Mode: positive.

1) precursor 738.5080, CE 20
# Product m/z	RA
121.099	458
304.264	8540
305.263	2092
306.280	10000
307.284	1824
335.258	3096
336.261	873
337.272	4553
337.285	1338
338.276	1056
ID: Ion C41H73NO8P+, likely [M+H]+ of C41H72NO8P; structure open. Likely class: Glycerophospholipids. Observed at 198 s.
Fragment ions: m/z 304.264 C20H34NO+ | m/z 306.280 C20H36NO+ | m/z 335.258 C21H35O3+ | m/z 337.272 C21H37O3+ | m/z 337.285 C18H42O3P+
Possible structures for C41H72NO8P [M+H]+ (probability): CCC=CCC=CCC=CCCCCCCCC(=O)OCC(O)COP(=O)(O)OCCNC(=O)CCCCCCCC=CCC=CCCCCC 30% | not listed 70%

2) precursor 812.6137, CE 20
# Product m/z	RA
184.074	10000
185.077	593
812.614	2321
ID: Lipid PC 38:3 (C46H86NO8P, [M+H]+); chains and positions are not fixed. Observed at 281 s.

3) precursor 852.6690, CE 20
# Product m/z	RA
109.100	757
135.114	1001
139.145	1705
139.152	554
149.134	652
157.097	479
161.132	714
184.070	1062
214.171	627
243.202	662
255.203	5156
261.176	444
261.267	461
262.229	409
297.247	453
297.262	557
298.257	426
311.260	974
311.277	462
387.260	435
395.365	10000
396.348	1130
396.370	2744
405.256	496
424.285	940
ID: *OCC1OC(OC2CCC3(C)C(=CCC4C3CCC3(C)C(C(C)C=CC(CC)C(C)C)CCC43)C2)C(O)C(O)C1O with * = one 18:3 acyl chain, C53H86O7, [M+NH4]+ (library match). The chain is known only by its carbons and double bonds. Observed at 332 s.
Fragment ions: m/z 161.132 C12H17+ | m/z 311.260 C19H35O3+ | m/z 395.365 C29H47+ | m/z 396.348 C24H46NO3+ | m/z 405.256 C31H33+ | m/z 424.285 C27H38NO3+

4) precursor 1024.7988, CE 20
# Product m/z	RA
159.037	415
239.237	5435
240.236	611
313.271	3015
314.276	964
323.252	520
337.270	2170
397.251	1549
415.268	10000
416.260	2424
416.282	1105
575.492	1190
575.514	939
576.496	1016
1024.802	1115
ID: The ion is C59H110NO12+. Likely class: Organooxygen compounds. Observed at 385 s.
Fragment ions: m/z 239.237 C16H31O+ | m/z 397.251 C29H33O+ | m/z 415.268 C22H39O7+ | m/z 416.260 C28H34NO2+ | m/z 416.282 C25H38NO4+ | m/z 1024.802 C59H110NO12+ (precursor)

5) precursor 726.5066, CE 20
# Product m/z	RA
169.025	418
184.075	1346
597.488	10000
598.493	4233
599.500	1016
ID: The ion is C40H73NO8P+. Likely class: Glycerophospholipids. Observed at 220 s.
Fragment ions: m/z 169.025 C4H10O5P+ | m/z 599.500 C39H67O4+

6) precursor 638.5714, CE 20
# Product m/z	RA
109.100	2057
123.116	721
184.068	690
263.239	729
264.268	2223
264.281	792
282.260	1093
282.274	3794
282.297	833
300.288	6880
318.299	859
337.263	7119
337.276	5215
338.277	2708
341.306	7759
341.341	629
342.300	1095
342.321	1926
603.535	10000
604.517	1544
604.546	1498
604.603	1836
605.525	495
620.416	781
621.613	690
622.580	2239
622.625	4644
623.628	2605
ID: The ion is C39H76NO5+. Likely class: Glycerolipids. Observed at 335 s.
Fragment ions: m/z 109.100 C8H13+ | m/z 123.116 C9H15+ | m/z 264.268 C18H34N+ | m/z 300.288 C18H38NO2+ | m/z 318.299 C18H40NO3+ | m/z 337.263 C20H35NO3+• | m/z 337.276 C21H37O3+ | m/z 341.306 C21H41O3+ | m/z 341.341 C22H45O2+ | m/z 342.300 C20H40NO3+ | m/z 603.535 C39H71O4+ (loss of H2O + NH3) | m/z 604.546 C39H72O4+•

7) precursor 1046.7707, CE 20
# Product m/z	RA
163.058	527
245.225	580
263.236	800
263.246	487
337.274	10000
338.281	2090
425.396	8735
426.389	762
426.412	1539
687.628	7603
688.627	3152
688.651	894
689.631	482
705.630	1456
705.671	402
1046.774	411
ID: Level 4: C57H108NO15+. Observed at 348 s.
Fragment ions: m/z 245.225 C18H29+ | m/z 263.236 C18H31O+ | m/z 337.274 C21H37O3+ | m/z 425.396 C27H53O3+ | m/z 426.412 C30H52N+ | m/z 687.628 C45H83O4+ | m/z 688.627 C44H82NO4+ | m/z 705.630 C44H83NO5+• | m/z 705.671 C46H89O4+ | m/z 1046.774 C57H108NO15+ (precursor)

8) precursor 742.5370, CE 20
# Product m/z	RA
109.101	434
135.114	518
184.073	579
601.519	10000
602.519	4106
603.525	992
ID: The ion is C41H77NO8P+. Likely class: Glycerophospholipids. Observed at 258 s.
Fragment ions: m/z 109.101 C8H13+ | m/z 184.073 C5H15NO4P+ | m/z 601.519 C39H69O4+

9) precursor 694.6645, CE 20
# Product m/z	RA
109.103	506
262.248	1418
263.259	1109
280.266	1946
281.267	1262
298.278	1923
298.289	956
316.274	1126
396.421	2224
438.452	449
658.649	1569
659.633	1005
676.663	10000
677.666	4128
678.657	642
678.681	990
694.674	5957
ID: Ion C44H88NO4+, likely [M+H]+ of C44H87NO4; structure open. Likely class: Sphingolipids. Observed at 386 s.
Fragment ions: m/z 280.266 C18H34NO+ | m/z 316.274 C22H36O+• | m/z 396.421 C26H54NO+ | m/z 658.649 C44H84NO2+ (loss of 2 H2O) | m/z 659.633 C44H83O3+ (loss of H2O + NH3) | m/z 676.663 C44H86NO3+ (loss of H2O) | m/z 694.674 C44H88NO4+ (precursor)

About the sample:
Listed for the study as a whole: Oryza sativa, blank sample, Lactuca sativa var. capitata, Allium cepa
Mass spectrometer: Waters Xevo G2 Q-Tof
Run details: tissue: leaf, stem base; cultivar: Okayama saradana; growth med: soil (promix and vermiculite)
Dataset: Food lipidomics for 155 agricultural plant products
